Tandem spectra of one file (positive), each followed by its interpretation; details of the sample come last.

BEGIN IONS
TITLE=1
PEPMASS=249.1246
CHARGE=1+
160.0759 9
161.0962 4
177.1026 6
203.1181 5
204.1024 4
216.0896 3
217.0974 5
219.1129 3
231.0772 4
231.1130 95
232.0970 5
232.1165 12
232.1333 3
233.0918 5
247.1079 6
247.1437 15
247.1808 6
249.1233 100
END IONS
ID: Best ion formula, uncertain: C13H17N2O3+. Estimated probability 0.87. RT 3.1 min.
Assigned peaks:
- 160.0759 = C10H10NO+ loss of C3H7NO2
- 161.0962 = C11H13O+ loss of C2H4N2O2
- 177.1026 = C10H13N2O+ loss of C3H4O2
- 203.1181 = C12H15N2O+ loss of CH2O2
- 204.1024 = C12H14NO2+ loss of CH3NO
- 217.0974 = C12H13N2O2+ loss of CH4O
- 231.1130 = C13H15N2O2+ loss of H2O
- 232.0970 = C13H14NO3+ loss of NH3
- 233.0918 = C12H13N2O3+ loss of CH4
- 249.1233 = precursor

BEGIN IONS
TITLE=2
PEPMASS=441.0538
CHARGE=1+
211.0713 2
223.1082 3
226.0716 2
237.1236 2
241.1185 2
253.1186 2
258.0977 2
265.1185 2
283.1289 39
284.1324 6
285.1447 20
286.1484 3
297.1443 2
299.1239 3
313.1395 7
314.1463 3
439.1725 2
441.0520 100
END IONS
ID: No confident match or formula. RT 3.1 min.

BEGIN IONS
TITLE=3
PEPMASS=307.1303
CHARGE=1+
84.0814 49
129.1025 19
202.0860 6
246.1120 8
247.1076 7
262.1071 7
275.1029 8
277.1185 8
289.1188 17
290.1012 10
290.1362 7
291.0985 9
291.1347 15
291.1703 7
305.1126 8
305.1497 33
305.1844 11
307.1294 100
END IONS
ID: Composition C15H19N2O5+; not identified further. Estimated probability 0.99. RT 3.2 min.
Assigned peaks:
- 84.0814 = C5H10N+
- 129.1025 = C6H13N2O+ loss of C9H6O4
- 202.0860 = C12H12NO2+ loss of C3H7NO3
- 246.1120 = C14H16NO3+ loss of CH3NO2
- 247.1076 = C13H15N2O3+ loss of C2H4O2
- 262.1071 = C14H16NO4+ loss of CH3NO
- 275.1029 = C14H15N2O4+ loss of CH4O
- 277.1185 = C14H17N2O4+ loss of CH2O
- 289.1188 = C15H17N2O4+ loss of H2O
- 291.0985 = C14H15N2O5+ loss of CH4
- 307.1294 = precursor

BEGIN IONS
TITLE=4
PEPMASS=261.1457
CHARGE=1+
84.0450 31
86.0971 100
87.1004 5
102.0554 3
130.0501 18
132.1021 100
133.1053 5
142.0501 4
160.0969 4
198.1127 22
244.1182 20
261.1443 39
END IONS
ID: Level 2: gamma-Glutamylleucine | C11H20N2O5 | [M+H]+ | C(C)(C)CC(NC(=O)CCC(N)C(=O)O)C(=O)O No standard was run, so an isomer is possible. (Organic acids and derivatives / Carboxylic acids and derivatives). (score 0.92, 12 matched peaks). RT 3.2 min.
Assigned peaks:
- 84.0450 = C4H6NO+ loss of C7H15NO4
- 86.0971 = C5H12N+ loss of C6H9NO5
- 102.0554 = C4H8NO2+ loss of C7H13NO3
- 130.0501 = C5H8NO3+ loss of C6H13NO2
- 132.1021 = C6H14NO2+ loss of C5H7NO3
- 142.0501 = C6H8NO3+ loss of C5H13NO2
- 198.1127 = C10H16NO3+ loss of CH5NO2
- 244.1182 = C11H18NO5+ loss of NH3
- 261.1443 = precursor

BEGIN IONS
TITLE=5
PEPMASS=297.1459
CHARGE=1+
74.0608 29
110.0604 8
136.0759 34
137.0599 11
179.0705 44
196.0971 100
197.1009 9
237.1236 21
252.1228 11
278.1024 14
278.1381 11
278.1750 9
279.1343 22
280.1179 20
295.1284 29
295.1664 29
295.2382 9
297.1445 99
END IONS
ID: Ion C14H21N2O5+, likely [M+H]+ of C14H20N2O5; structure open. Likely class: Carboxylic acids and derivatives. Estimated probability 0.93. RT 3.2 min.
Assigned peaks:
- 74.0608 = C3H8NO+
- 110.0604 = C6H8NO+ loss of C8H13NO4
- 136.0759 = C8H10NO+ loss of C6H11NO4
- 137.0599 = C8H9O2+ loss of C6H12N2O3
- 179.0705 = C10H11O3+ loss of C4H10N2O2
- 196.0971 = C10H14NO3+ loss of C4H7NO2
- 237.1236 = C12H17N2O3+ loss of C2H4O2
- 252.1228 = C13H18NO4+ loss of CH3NO
- 279.1343 = C14H19N2O4+ loss of H2O
- 280.1179 = C14H18NO5+ loss of NH3
- 297.1445 = precursor
Structure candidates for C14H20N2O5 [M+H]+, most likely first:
- COC(=O)C(Cc1ccc(O)cc1)NC(=O)C(N)C(C)O (in silico) 0.14
- not listed 0.86

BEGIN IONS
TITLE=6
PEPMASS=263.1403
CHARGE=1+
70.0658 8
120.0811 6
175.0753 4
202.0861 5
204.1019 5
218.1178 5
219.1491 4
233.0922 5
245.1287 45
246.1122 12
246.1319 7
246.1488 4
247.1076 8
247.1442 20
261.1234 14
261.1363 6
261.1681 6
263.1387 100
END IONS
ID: Composition C14H19N2O3+; not identified further. Estimated probability 0.95. RT 3.4 min.
Assigned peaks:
- 70.0658 = C4H8N+ loss of C10H11NO3
- 120.0811 = C8H10N+ loss of C6H9NO3
- 175.0753 = C11H11O2+ loss of C3H8N2O
- 202.0861 = C12H12NO2+ loss of C2H7NO
- 204.1019 = C12H14NO2+ loss of C2H5NO
- 218.1178 = C13H16NO2+ loss of CH3NO
- 219.1491 = C13H19N2O+ loss of CO2
- 233.0922 = C12H13N2O3+ loss of C2H6
- 245.1287 = C14H17N2O2+ loss of H2O
- 246.1122 = C14H16NO3+ loss of NH3
- 247.1076 = C13H15N2O3+ loss of CH4
- 263.1387 = precursor

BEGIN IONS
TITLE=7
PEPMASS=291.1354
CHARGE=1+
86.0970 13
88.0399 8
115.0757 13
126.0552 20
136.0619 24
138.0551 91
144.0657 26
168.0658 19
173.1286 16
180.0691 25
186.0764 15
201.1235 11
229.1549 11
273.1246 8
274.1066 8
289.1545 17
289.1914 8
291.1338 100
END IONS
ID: Best ion formula, uncertain: C15H19N2O4+. Estimated probability 0.84. RT 3.0 min.
Assigned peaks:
- 86.0970 = C5H12N+
- 88.0399 = C3H6NO2+
- 115.0757 = C6H11O2+ loss of C9H8N2O2
- 126.0552 = C6H8NO2+ loss of C9H11NO2
- 138.0551 = C7H8NO2+ loss of C8H11NO2
- 144.0657 = C6H10NO3+ loss of C9H9NO
- 168.0658 = C8H10NO3+ loss of C7H9NO
- 180.0691 = C12H8N2+•
- 186.0764 = C8H12NO4+ loss of C7H7N
- 273.1246 = C15H17N2O3+ loss of H2O
- 274.1066 = C15H16NO4+ loss of NH3
- 291.1338 = precursor

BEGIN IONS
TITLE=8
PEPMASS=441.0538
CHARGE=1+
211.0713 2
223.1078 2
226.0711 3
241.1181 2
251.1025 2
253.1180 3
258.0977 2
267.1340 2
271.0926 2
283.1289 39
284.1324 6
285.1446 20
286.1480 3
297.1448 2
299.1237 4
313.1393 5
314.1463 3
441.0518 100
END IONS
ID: Unknown. RT 3.0 min.

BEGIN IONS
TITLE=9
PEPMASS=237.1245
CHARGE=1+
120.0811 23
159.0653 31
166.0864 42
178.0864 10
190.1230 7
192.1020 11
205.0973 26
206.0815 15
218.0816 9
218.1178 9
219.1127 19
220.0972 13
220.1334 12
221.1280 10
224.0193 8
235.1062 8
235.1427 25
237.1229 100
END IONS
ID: Composition C12H17N2O3+; not identified further. Estimated probability 0.96. RT 3.1 min.
Assigned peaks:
- 120.0811 = C8H10N+ loss of C4H7NO3
- 166.0864 = C9H12NO2+ loss of C3H5NO
- 178.0864 = C10H12NO2+ loss of C2H5NO
- 192.1020 = C11H14NO2+ loss of CH3NO
- 205.0973 = C11H13N2O2+ loss of CH4O
- 206.0815 = C11H12NO3+ loss of CH5N
- 219.1127 = C12H15N2O2+ loss of H2O
- 220.0972 = C12H14NO3+ loss of NH3
- 237.1229 = precursor
Structure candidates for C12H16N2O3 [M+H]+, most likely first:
- Ala-phe, CC(N)C(=O)NC(Cc1ccccc1)C(=O)O 0.40
- beta-Ala-Phe, NCCC(=O)NC(Cc1ccccc1)C(=O)O 0.23
- not listed 0.37

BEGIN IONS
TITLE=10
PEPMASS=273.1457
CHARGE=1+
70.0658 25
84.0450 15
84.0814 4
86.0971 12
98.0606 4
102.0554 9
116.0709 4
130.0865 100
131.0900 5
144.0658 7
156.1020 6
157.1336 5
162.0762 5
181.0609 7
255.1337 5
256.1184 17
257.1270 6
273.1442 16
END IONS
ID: Ion C12H21N2O5+, likely [M+H]+ of C12H20N2O5; structure open. Likely class: Carboxylic acids and derivatives. Estimated probability 0.94. RT 3.1 min.
Assigned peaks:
- 70.0658 = C4H8N+
- 84.0450 = C4H6NO+ loss of C8H15NO4
- 84.0814 = C5H10N+ loss of C7H11NO5
- 86.0971 = C5H12N+ loss of C7H9NO5
- 102.0554 = C4H8NO2+ loss of C8H13NO3
- 116.0709 = C5H10NO2+ loss of C7H11NO3
- 130.0865 = C6H12NO2+ loss of C6H9NO3
- 144.0658 = C6H10NO3+ loss of C6H11NO2
- 156.1020 = C8H14NO2+ loss of C4H7NO3
- 157.1336 = C8H17N2O+ loss of C4H4O4
- 162.0762 = C6H12NO4+ loss of C6H9NO
- 255.1337 = C12H19N2O4+ loss of H2O
- 256.1184 = C12H18NO5+ loss of NH3
- 273.1442 = precursor
Structure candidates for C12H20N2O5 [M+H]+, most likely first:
- COC(=O)C(N)CCC(=O)N1CCCC1C(=O)OC (in silico) 0.17
- not listed 0.83

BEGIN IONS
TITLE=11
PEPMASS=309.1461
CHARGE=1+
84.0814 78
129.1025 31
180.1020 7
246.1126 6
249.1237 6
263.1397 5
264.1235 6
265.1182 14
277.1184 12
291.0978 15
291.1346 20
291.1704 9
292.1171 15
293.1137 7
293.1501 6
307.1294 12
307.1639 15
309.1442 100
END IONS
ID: Composition C15H21N2O5+; not identified further. Estimated probability 1.00. RT 3.2 min.
Assigned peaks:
- 84.0814 = C5H10N+
- 129.1025 = C6H13N2O+ loss of C9H8O4
- 180.1020 = C10H14NO2+ loss of C5H7NO3
- 246.1126 = C14H16NO3+ loss of CH5NO2
- 249.1237 = C13H17N2O3+ loss of C2H4O2
- 263.1397 = C14H19N2O3+ loss of CH2O2
- 264.1235 = C14H18NO4+ loss of CH3NO
- 265.1182 = C13H17N2O4+ loss of C2H4O
- 277.1184 = C14H17N2O4+ loss of CH4O
- 291.1346 = C15H19N2O4+ loss of H2O
- 292.1171 = C15H18NO5+ loss of NH3
- 293.1137 = C14H17N2O5+ loss of CH4
- 309.1442 = precursor

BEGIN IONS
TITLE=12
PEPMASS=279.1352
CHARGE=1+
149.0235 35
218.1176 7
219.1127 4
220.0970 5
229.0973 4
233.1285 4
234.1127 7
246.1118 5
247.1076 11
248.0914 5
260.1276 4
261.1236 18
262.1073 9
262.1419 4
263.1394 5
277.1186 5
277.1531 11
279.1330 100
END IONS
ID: Composition C14H19N2O4+; not identified further. Estimated probability 0.98. RT 3.2 min.
Assigned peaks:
- 149.0235 = C8H5O3+ loss of C6H14N2O
- 218.1176 = C13H16NO2+ loss of CH3NO2
- 219.1127 = C12H15N2O2+ loss of C2H4O2
- 220.0970 = C12H14NO3+ loss of C2H5NO
- 229.0973 = C13H13N2O2+ loss of CH6O2
- 233.1285 = C13H17N2O2+ loss of CH2O2
- 234.1127 = C13H16NO3+ loss of CH3NO
- 247.1076 = C13H15N2O3+ loss of CH4O
- 248.0914 = C13H14NO4+ loss of CH5N
- 261.1236 = C14H17N2O3+ loss of H2O
- 262.1073 = C14H16NO4+ loss of NH3
- 279.1330 = precursor

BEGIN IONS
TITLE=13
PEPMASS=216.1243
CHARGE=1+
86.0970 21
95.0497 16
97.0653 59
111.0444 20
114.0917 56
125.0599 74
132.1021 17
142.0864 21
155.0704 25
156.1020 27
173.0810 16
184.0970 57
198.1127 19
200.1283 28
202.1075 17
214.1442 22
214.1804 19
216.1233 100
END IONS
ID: Composition C10H18NO4+; not identified further. Estimated probability 1.00. RT 3.1 min.
Assigned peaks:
- 86.0970 = C5H12N+ loss of C5H6O4
- 95.0497 = C6H7O+ loss of C4H11NO3
- 97.0653 = C6H9O+ loss of C4H9NO3
- 111.0444 = C6H7O2+ loss of C4H11NO2
- 114.0917 = C6H12NO+ loss of C4H6O3
- 125.0599 = C7H9O2+ loss of C3H9NO2
- 132.1021 = C6H14NO2+ loss of C4H4O2
- 142.0864 = C7H12NO2+ loss of C3H6O2
- 155.0704 = C8H11O3+ loss of C2H7NO
- 156.1020 = C8H14NO2+ loss of C2H4O2
- 173.0810 = C8H13O4+ loss of C2H5N
- 184.0970 = C9H14NO3+ loss of CH4O
- 198.1127 = C10H16NO3+ loss of H2O
- 202.1075 = C9H16NO4+ loss of CH2
- 216.1233 = precursor

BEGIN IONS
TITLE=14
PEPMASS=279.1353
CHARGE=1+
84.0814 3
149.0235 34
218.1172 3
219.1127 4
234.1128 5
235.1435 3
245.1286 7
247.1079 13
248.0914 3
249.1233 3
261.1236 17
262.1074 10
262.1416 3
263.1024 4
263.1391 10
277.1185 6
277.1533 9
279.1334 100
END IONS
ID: Composition C14H19N2O4+; not identified further. Estimated probability 0.98. RT 3.0 min.
Assigned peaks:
- 84.0814 = C5H10N+ loss of C9H9NO4
- 149.0235 = C8H5O3+ loss of C6H14N2O
- 218.1172 = C13H16NO2+ loss of CH3NO2
- 219.1127 = C12H15N2O2+ loss of C2H4O2
- 234.1128 = C13H16NO3+ loss of CH3NO
- 235.1435 = C13H19N2O2+ loss of CO2
- 247.1079 = C13H15N2O3+ loss of CH4O
- 248.0914 = C13H14NO4+ loss of CH5N
- 249.1233 = C13H17N2O3+ loss of CH2O
- 261.1236 = C14H17N2O3+ loss of H2O
- 262.1074 = C14H16NO4+ loss of NH3
- 263.1024 = C13H15N2O4+ loss of CH4
- 279.1334 = precursor

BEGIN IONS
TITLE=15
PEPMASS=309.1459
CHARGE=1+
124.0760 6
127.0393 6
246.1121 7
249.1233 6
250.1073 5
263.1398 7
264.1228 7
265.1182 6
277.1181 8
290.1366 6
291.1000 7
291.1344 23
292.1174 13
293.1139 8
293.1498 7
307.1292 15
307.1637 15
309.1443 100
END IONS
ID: Composition C15H21N2O5+; not identified further. Estimated probability 0.95. RT 3.1 min.
Assigned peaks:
- 124.0760 = C7H10NO+ loss of C8H11NO4
- 127.0393 = C6H7O3+ loss of C9H14N2O2
- 246.1121 = C14H16NO3+ loss of CH5NO2
- 249.1233 = C13H17N2O3+ loss of C2H4O2
- 250.1073 = C13H16NO4+ loss of C2H5NO
- 263.1398 = C14H19N2O3+ loss of CH2O2
- 264.1228 = C14H18NO4+ loss of CH3NO
- 265.1182 = C13H17N2O4+ loss of C2H4O
- 277.1181 = C14H17N2O4+ loss of CH4O
- 291.1344 = C15H19N2O4+ loss of H2O
- 292.1174 = C15H18NO5+ loss of NH3
- 293.1139 = C14H17N2O5+ loss of CH4
- 309.1443 = precursor

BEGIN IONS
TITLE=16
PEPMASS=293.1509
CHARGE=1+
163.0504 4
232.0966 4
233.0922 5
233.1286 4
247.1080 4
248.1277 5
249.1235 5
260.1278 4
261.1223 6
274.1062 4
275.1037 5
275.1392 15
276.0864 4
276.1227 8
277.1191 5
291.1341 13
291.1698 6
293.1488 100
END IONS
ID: Composition C15H21N2O4+; not identified further. Estimated probability 0.93. RT 3.3 min.
Assigned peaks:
- 163.0504 = C8H7N2O2+ loss of C7H14O2
- 232.0966 = C13H14NO3+ loss of C2H7NO
- 233.0922 = C12H13N2O3+ loss of C3H8O
- 233.1286 = C13H17N2O2+ loss of C2H4O2
- 247.1080 = C13H15N2O3+ loss of C2H6O
- 248.1277 = C14H18NO3+ loss of CH3NO
- 249.1235 = C13H17N2O3+ loss of C2H4O
- 275.1392 = C15H19N2O3+ loss of H2O
- 276.1227 = C15H18NO4+ loss of NH3
- 277.1191 = C14H17N2O4+ loss of CH4
- 293.1488 = precursor

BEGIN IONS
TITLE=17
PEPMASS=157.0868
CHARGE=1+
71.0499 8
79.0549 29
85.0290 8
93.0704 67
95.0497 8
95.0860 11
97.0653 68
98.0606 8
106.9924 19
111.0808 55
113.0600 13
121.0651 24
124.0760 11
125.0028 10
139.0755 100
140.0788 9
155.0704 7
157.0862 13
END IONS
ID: Composition C8H13O3+; not identified further. Estimated probability 1.00. RT 3.2 min.
Assigned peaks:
- 71.0499 = C4H7O+ loss of C4H6O2
- 79.0549 = C6H7+ loss of C2H6O3
- 85.0290 = C4H5O2+ loss of C4H8O
- 93.0704 = C7H9+ loss of CH2O2 + H2O
- 95.0497 = C6H7O+ loss of C2H6O2
- 95.0860 = C7H11+ loss of CH2O3
- 97.0653 = C6H9O+ loss of C2H4O2
- 111.0808 = C7H11O+ loss of CH2O2
- 113.0600 = C6H9O2+ loss of C2H4O
- 121.0651 = C8H9O+ loss of 2 H2O
- 139.0755 = C8H11O2+ loss of H2O
- 157.0862 = precursor

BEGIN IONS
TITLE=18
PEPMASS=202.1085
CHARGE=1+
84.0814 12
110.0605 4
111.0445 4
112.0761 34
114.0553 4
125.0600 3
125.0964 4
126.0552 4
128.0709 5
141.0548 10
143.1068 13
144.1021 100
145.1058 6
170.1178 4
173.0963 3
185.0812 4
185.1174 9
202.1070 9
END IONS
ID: Composition C9H16NO4+; not identified further. Estimated probability 1.00. RT 3.2 min.
Assigned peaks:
- 84.0814 = C5H10N+ loss of C4H6O4
- 111.0445 = C6H7O2+ loss of C3H9NO2
- 112.0761 = C6H10NO+ loss of C3H6O3
- 125.0964 = C8H13O+ loss of CH3NO3
- 126.0552 = C6H8NO2+ loss of C3H8O2
- 128.0709 = C6H10NO2+ loss of C3H6O2
- 141.0548 = C7H9O3+ loss of C2H7NO
- 143.1068 = C8H15O2+ loss of CHNO2
- 144.1021 = C7H14NO2+ loss of C2H2O2
- 202.1070 = precursor

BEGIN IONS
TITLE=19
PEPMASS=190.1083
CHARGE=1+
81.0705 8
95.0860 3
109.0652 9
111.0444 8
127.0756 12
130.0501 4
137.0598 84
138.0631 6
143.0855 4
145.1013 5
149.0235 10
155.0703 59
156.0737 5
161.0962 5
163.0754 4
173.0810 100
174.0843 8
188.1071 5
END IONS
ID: Composition C8H16NO4+; not identified further. Estimated probability 1.00. RT 3.3 min.
Assigned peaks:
- 81.0705 = C6H9+ loss of C2H7NO4
- 109.0652 = C7H9O+ loss of CH7NO3
- 111.0444 = C6H7O2+ loss of C2H9NO2
- 127.0756 = C7H11O2+ loss of CH5NO2
- 137.0598 = C8H9O2+ loss of 2 H2O + NH3
- 155.0703 = C8H11O3+ loss of H2O + NH3
- 173.0810 = C8H13O4+ loss of NH3

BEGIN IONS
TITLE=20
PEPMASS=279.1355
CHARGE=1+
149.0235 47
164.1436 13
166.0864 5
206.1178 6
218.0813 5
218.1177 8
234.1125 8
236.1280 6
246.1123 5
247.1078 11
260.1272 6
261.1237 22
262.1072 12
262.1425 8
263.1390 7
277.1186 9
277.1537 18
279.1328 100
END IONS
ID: Composition C14H19N2O4+; not identified further. Estimated probability 0.98. RT 3.1 min.
Assigned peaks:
- 149.0235 = C8H5O3+ loss of C6H14N2O
- 164.1436 = C11H18N+ loss of C3HNO4
- 166.0864 = C9H12NO2+ loss of C5H7NO2
- 206.1178 = C12H16NO2+ loss of C2H3NO2
- 218.0813 = C12H12NO3+ loss of C2H7NO
- 218.1177 = C13H16NO2+ loss of CH3NO2
- 234.1125 = C13H16NO3+ loss of CH3NO
- 236.1280 = C13H18NO3+ loss of HNCO
- 247.1078 = C13H15N2O3+ loss of CH4O
- 261.1237 = C14H17N2O3+ loss of H2O
- 262.1072 = C14H16NO4+ loss of NH3
- 279.1328 = precursor

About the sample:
Listed for the study as a whole: Synechococcus, environmental samples
Mass spectrometer: Q Exactive HF-X
Preparation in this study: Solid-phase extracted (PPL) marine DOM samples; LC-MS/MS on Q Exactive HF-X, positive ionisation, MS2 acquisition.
Method: positive mode, MS2, Q Exactive HF-X
Study: DOM Interlab-LCMS 2021 - lab 18
Tags: DOM, Interlab LCMS
Repository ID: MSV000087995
